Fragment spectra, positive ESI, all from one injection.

dict(Spectrum="S1", PrecursorMz=531.4373, PrecursorCharge="1+", data=[(177.0550,100,"C10H9O3+"),(195.0654,84,"C10H11O4+"),(145.0280,32,"C9H5O2+"),(178.0574,7),(196.0687,7),(57.0696,5,"C4H9+"),(71.0853,5,"C5H11+"),(146.0299,5)])
-> Composition C34H59O4+; not identified further. Likely class: Cinnamic acids and derivatives. Estimated probability 0.99. Elutes at 18.1 min.

dict(Spectrum="S2", PrecursorMz=409.3805, PrecursorCharge="1+", data=[(95.0853,100,"C7H11+"),(137.1324,85,"C10H17+"),(409.3814,85,"C30H49+ precursor"),(135.1174,40,"C10H15+"),(81.0687,40),(109.1015,32,"C8H13+"),(123.1158,30,"C9H15+"),(217.1938,23,"C16H25+"),(231.2119,21),(107.0858,18,"C8H11+"),(149.1319,17,"C11H17+"),(82.0723,16),(69.0690,16,"C5H9+"),(133.0996,16),(121.1011,14,"C9H13+"),(111.1158,14,"C8H15+"),(189.1629,14,"C14H21+"),(138.1380,13),(161.1312,13),(187.1470,13),(93.0701,12,"C7H9+"),(259.2386,12)])
-> Composition C30H49+; not identified further. Estimated probability 1.00. Elutes at 23.0 min.

dict(Spectrum="S3", PrecursorMz=279.1580, PrecursorCharge="1+", data=[(149.0226,100,"C8H5O3+"),(57.0699,21,"C4H9+"),(123.0792,16),(121.0417,15),(121.0278,14,"C7H5O2+"),(91.0570,14),(175.0332,14),(107.0879,13),(109.0636,13),(139.0789,12),(145.0822,12),(117.0677,11),(93.0693,10,"C7H9+"),(81.0686,10),(129.0674,9),(201.0433,9),(122.0897,9),(183.0369,8),(141.0065,7),(169.1585,7),(202.0517,7),(219.0556,7)])
-> C16H23O4+; most likely C16H22O4 as [M+H]+. No structure assigned. Estimated probability 0.90. Elutes at 20.7 min.
Structure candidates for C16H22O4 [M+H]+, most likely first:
0.26 Dibutyl phthalate, CCCCOC(=O)c1ccccc1C(=O)OCCCC
0.07 Diisobutyl phthalate, CC(C)COC(=O)c1ccccc1C(=O)OCC(C)C
0.67 something else

dict(Spectrum="S4", PrecursorMz=407.3651, PrecursorCharge="1+", data=[(95.0852,100,"C7H11+"),(407.3693,84,"C30H47+ precursor"),(177.1631,63,"C13H21+"),(109.1003,52,"C8H13+"),(93.0693,49,"C7H9+"),(107.0859,45,"C8H11+"),(217.1991,33),(81.0703,32,"C6H9+"),(147.1199,29),(149.1319,28,"C11H17+"),(163.1484,25,"C12H19+"),(189.1639,25,"C14H21+"),(119.0855,22,"C9H11+"),(105.0692,22,"C8H9+"),(137.1331,21,"C10H17+"),(175.1471,20,"C13H19+"),(123.1140,20),(203.1775,20),(215.1788,20,"C16H23+"),(161.1333,19,"C12H17+"),(195.1203,19),(145.1027,19)])
-> Composition C30H47+; not identified further. Estimated probability 0.97. Elutes at 17.2 min.

dict(Spectrum="S5", PrecursorMz=209.0941, PrecursorCharge="1+", data=[(72.0439,100,"C3H6NO+"),(78.9850,24,"CH3O2S+"),(96.9925,19,"C4HO3+"),(164.0733,18,"C6H14NO2S+ (loss of CH3NO)"),(192.0680,18,"C7H14NO3S+ (loss of NH3)"),(173.0719,13),(120.0488,10),(122.0956,9),(132.0457,9),(168.9637,9),(193.0669,9),(121.0911,8),(107.0495,7,"C7H7O+"),(193.0878,7),(72.9036,6)])
-> C7H17N2O3S+; most likely C7H16N2O3S as [M+H]+. No structure assigned. Estimated probability 0.91. Elutes at 28.5 min.

dict(Spectrum="S6", PrecursorMz=209.0939, PrecursorCharge="1+", data=[(72.0444,100,"C3H6NO+"),(78.9841,56,"CH3O2S+"),(96.9948,42,"CH5O3S+"),(192.0675,35),(120.0477,34,"C4H10NOS+ (loss of C3H7NO2)"),(173.0730,15),(138.0573,14,"C4H12NO2S+ (loss of C3H5NO)"),(78.0006,13,"CH4NOS+"),(164.0748,12,"C6H14NO2S+ (loss of CH3NO)"),(146.0630,10,"C6H12NOS+ (loss of CH5NO2)"),(150.0213,8,"C4H8NO3S+ (loss of C3H9N)"),(115.0067,8),(79.9843,6),(102.0372,6,"C4H8NS+"),(121.0296,5),(191.0832,5),(62.9895,4,"CH3OS+")])
-> C7H17N2O3S+; most likely C7H16N2O3S as [M+H]+. No structure assigned. Estimated probability 0.94. Elutes at 27.9 min.

dict(Spectrum="S7", PrecursorMz=407.3647, PrecursorCharge="1+", data=[(407.3670,100,"C30H47+ precursor"),(95.0854,72,"C7H11+"),(121.1013,53,"C9H13+"),(107.0851,49,"C8H11+"),(189.1635,44,"C14H21+"),(81.0695,43,"C6H9+"),(203.1790,36,"C15H23+"),(109.0999,34),(93.0693,30,"C7H9+"),(133.1006,29,"C10H13+"),(119.0854,28,"C9H11+"),(135.1165,28,"C10H15+"),(137.1321,26,"C10H17+"),(161.1311,23),(123.1172,23,"C9H15+"),(105.0695,21,"C8H9+"),(177.1643,20,"C13H21+"),(173.1313,20),(163.1484,19,"C12H19+"),(191.1785,16,"C14H23+"),(69.0701,16,"C5H9+"),(201.1632,16,"C15H21+")])
-> Composition C30H47+; not identified further. Estimated probability 0.97. Elutes at 16.7 min.

dict(Spectrum="S8", PrecursorMz=663.4492, PrecursorCharge="1+", data=[(495.2655,100,"C30H40O4P+"),(439.2011,93,"C26H32O4P+"),(663.4520,64,"C42H64O4P+ precursor"),(496.2726,30,"C30H41O4P+•"),(552.3350,25,"C34H49O4P+•"),(383.1385,18),(497.2734,17),(91.0544,14,"C7H7+"),(551.3267,14,"C34H48O4P+"),(307.1053,13),(607.4042,11),(172.9770,11),(90.9771,10),(384.1375,10),(440.2263,10),(498.2742,10),(57.0682,10),(121.1011,10,"C9H13+"),(252.9552,10),(345.8718,9),(99.1153,8),(327.0779,8,"C18H16O4P+")])
-> Composition C42H64O4P+; not identified further. Estimated probability 0.99. Elutes at 20.1 min.
Structure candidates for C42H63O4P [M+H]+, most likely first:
0.19 Tris(2,4-di-tert-butylphenyl)phosphate, CC(C)(C)c1ccc(OP(=O)(Oc2ccc(C(C)(C)C)cc2C(C)(C)C)Oc2ccc(C(C)(C)C)cc2C(C)(C)C)c(C(C)(C)C)c1
0.05 tris(2,6-ditert-butylphenyl) phosphate, CC(C)(C)c1cccc(C(C)(C)C)c1OP(=O)(Oc1c(C(C)(C)C)cccc1C(C)(C)C)Oc1c(C(C)(C)C)cccc1C(C)(C)C
0.04 tris(2,3-ditert-butylphenyl) phosphate, CC(C)(C)c1cccc(OP(=O)(Oc2cccc(C(C)(C)C)c2C(C)(C)C)Oc2cccc(C(C)(C)C)c2C(C)(C)C)c1C(C)(C)C
0.72 something else

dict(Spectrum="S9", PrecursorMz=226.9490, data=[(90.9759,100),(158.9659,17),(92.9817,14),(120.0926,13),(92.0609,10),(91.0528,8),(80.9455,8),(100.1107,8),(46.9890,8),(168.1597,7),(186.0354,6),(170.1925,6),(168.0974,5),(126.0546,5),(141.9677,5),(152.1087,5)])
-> Not annotated. Elutes at 25.8 min.

dict(Spectrum="S10", PrecursorMz=812.5490, PrecursorCharge="1+", data=[(313.2734,100,"C19H37O3+"),(551.4998,24),(314.2778,22),(239.2372,16,"C16H31O+"),(552.5057,9),(85.1001,7,"C6H13+"),(539.2814,7),(109.1009,6,"C8H13+"),(111.0454,6),(257.2459,6),(812.5539,6,"C41H82NO12S+ precursor"),(466.2487,5,"C21H40NO8S+"),(569.5111,5),(103.0747,5,"C5H11O2+"),(127.0373,4),(331.2864,4)])
-> Level 3: SQDG 16:0_16:0 | C41H78O12S | [M+NH4]+. Elutes at 15.4 min.

dict(Spectrum="S11", PrecursorMz=222.1476, PrecursorCharge="1+", data=[(91.0544,100,"C7H7+"),(65.0389,18,"C5H5+"),(129.1010,17),(92.0590,13),(121.0472,12),(100.0211,12),(131.0941,12),(130.0839,11),(109.0999,11),(121.0736,10),(90.9713,9),(178.0824,9),(178.9692,7),(86.0958,6,"C5H12N+"),(149.0482,5),(146.0657,5),(91.0268,5),(123.0778,5),(149.0309,4)])
-> Composition C13H20NO2+; not identified further. Estimated probability 0.98. Elutes at 19.3 min.

dict(Spectrum="S12", PrecursorMz=371.3132, PrecursorCharge="1+", data=[(129.0546,100,"C6H9O3+"),(147.0646,95,"C6H11O4+"),(57.0702,69,"C4H9+"),(101.0584,51),(55.0548,39,"C4H7+"),(111.0447,31,"C6H7O2+"),(130.0580,19),(72.0882,15),(59.0603,15),(91.0537,15,"C7H7+"),(132.0485,14),(56.0484,14),(83.0482,14,"C5H7O+"),(101.9733,14),(184.0925,10),(87.0442,9,"C4H7O2+"),(197.1533,8,"C12H21O2+"),(216.1099,8),(280.1260,8),(289.1470,8),(134.0772,8),(77.0371,8)])
-> Composition C22H43O4+; not identified further. Estimated probability 1.00. Elutes at 14.6 min.

dict(Spectrum="S13", PrecursorMz=760.5814, PrecursorCharge="1+", data=[(184.0730,100,"C5H15NO4P+"),(760.5860,14,"C42H83NO8P+ precursor"),(219.1733,6,"C15H23O+"),(125.0003,6,"C2H6O4P+"),(125.0593,6,"C7H9O2+"),(603.5441,5),(90.9732,4),(209.1889,4,"C14H25O+")])
-> PC 34:1, C42H82NO8P, [M+H]+; phosphatidylcholine by its class-specific fragments. Sum composition; the individual chains are not resolved. Elutes at 17.1 min.

dict(Spectrum="S14", PrecursorMz=191.1055, PrecursorCharge="1+", data=[(191.1054,100,"C12H15O2+ precursor"),(161.0589,56,"C10H9O2+ (loss of C2H6)"),(163.1118,37,"C11H15O+ (loss of CO)"),(129.0686,35),(176.0817,35),(77.0384,30,"C6H5+"),(71.0600,27),(115.0543,27,"C9H7+ (loss of C3H8O2)"),(105.0692,23,"C8H9+ (loss of C4H6O2)"),(135.0804,23,"C9H11O+ (loss of C3H4O)"),(96.9943,20),(78.9847,19),(91.0543,19,"C7H7+"),(65.0376,19,"C5H5+"),(111.0425,19),(57.0333,15,"C3H5O+"),(173.1951,15),(95.0484,15,"C6H7O+ (loss of C6H8O)"),(122.0722,14,"C8H10O+•"),(121.1027,13),(135.1039,12),(175.1003,12)])
-> Composition C12H15O2+; not identified further. Estimated probability 0.99. Elutes at 13.2 min.
Structure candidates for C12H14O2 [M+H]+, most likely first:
0.47 Ligustilide, CCCC=C1OC(=O)C2=C1CCC=C2
0.06 3,4,6,7,8,9-hexahydro-2H-dibenzofuran-1-one, O=C1CCCc2oc3c(c21)CCCC3
0.03 Cc1cc(O)cc2c1OC(C)(C)C=C2
0.44 something else

dict(Spectrum="S15", PrecursorMz=663.4485, PrecursorCharge="1+", data=[(495.2656,100,"C30H40O4P+"),(439.2031,66,"C26H32O4P+"),(663.4542,37,"C42H64O4P+ precursor"),(496.2696,37),(383.1405,27,"C22H24O4P+"),(551.3287,20,"C34H48O4P+"),(440.2055,17),(607.3900,13,"C38H56O4P+ (loss of C4H8)"),(384.1448,7),(57.0695,6),(552.3311,6),(608.3960,6),(497.2720,5),(307.1096,4)])
-> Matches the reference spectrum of Tris(2,4-di-tert-butylphenyl)phosphate. Formula C42H63O4P, ion [M+H]+, structure CC(C)(C)c1ccc(OP(=O)(Oc2ccc(C(C)(C)C)cc2C(C)(C)C)Oc2ccc(C(C)(C)C)cc2C(C)(C)C)c(C(C)(C)C)c1. Elutes at 17.7 min.

dict(Spectrum="S16", PrecursorMz=419.3498, PrecursorCharge="1+", data=[(107.0489,100,"C7H7O+"),(149.0599,18,"C9H9O2+"),(57.0698,12,"C4H9+"),(71.0858,8,"C5H11+"),(85.1002,7,"C6H13+"),(108.0534,7),(121.0650,5,"C8H9O+"),(149.0227,4),(150.0640,4)])
-> Composition C27H47O3+; not identified further. Likely class: Fatty Acyls. Estimated probability 1.00. Elutes at 17.0 min.

dict(Spectrum="S17", PrecursorMz=896.7622, PrecursorCharge="1+", data=[(599.5038,100,"C39H67O4+"),(601.5152,70),(597.4877,70,"C39H65O4+"),(600.5046,42),(896.7671,37,"C57H102NO6+ precursor"),(261.2199,36,"C18H29O+"),(598.4985,28),(163.1472,27,"C12H19+"),(95.0845,23),(93.0698,19,"C7H9+"),(602.5199,18),(263.2329,17),(265.2499,16),(339.2881,16,"C21H39O3+"),(81.0717,15),(265.3065,15),(119.0866,15),(107.0846,15,"C8H11+"),(99.0798,14,"C6H11O+"),(109.0998,14),(264.2393,14),(133.1056,13)])
-> [M+NH4]+ of TG 54:6, C57H98O6 (rule-based lipid annotation). Elutes at 20.9 min.

dict(Spectrum="S18", PrecursorMz=503.4058, PrecursorCharge="1+", data=[(177.0547,100,"C10H9O3+"),(195.0650,51,"C10H11O4+"),(145.0284,23,"C9H5O2+"),(178.0575,9),(149.0592,7,"C9H9O2+"),(196.0686,7),(117.0323,5)])
-> Composition C32H55O4+; not identified further. Estimated probability 0.96. Elutes at 17.4 min.

dict(Spectrum="S19", PrecursorMz=371.3140, PrecursorCharge="1+", data=[(129.0547,100,"C6H9O3+"),(111.0450,30),(147.0643,21,"C6H11O4+"),(286.0085,12),(73.0466,12),(59.0595,12),(92.0583,10),(101.0594,10,"C5H9O2+"),(91.0539,9,"C7H7+"),(55.0552,8,"C4H7+"),(163.1118,8,"C11H15O+"),(222.9382,8),(259.0537,8),(98.8855,7),(245.1074,7),(285.0108,7),(130.0576,6),(151.1443,6),(299.0584,6),(356.0793,6),(267.0042,6),(206.1480,4)])
-> Composition C22H43O4+; not identified further. Estimated probability 0.97. Elutes at 19.7 min.

dict(Spectrum="S20", PrecursorMz=355.2000, PrecursorCharge="1+", data=[(86.0961,100,"C5H12N+"),(91.0533,89,"C7H7+"),(355.1985,26,"C21H27N2O3+ precursor"),(84.0802,20,"C5H10N+"),(112.0744,17),(151.0764,16),(56.0500,13,"C3H6N+"),(248.1502,12),(247.1445,11,"C14H19N2O2+"),(105.0703,9,"C8H9+"),(45.0335,8,"C2H5O+"),(93.0689,8,"C7H9+"),(92.0582,8),(263.1370,8),(264.1481,8),(55.0595,8),(124.1193,8),(129.0685,8),(140.8846,7),(59.0605,7,"C2H7N2+"),(228.1349,7),(259.0936,7)])
-> Composition C21H27N2O3+; not identified further. Estimated probability 0.92. Elutes at 20.9 min.

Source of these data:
Organism or sample type: Nepenthes x ventrata
Mass spectrometer: Bruker Daltonics maXis series
Sample: treatment: untreated (no prey); time: 0 h; method: diluted 1:10 injection, positive mode; material: leaf blade; extract: non-polar (MTBE)
Title: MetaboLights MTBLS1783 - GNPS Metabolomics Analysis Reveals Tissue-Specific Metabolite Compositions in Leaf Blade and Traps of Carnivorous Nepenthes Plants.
Keywords: GNPS Metabolomics MetaboLights
Repository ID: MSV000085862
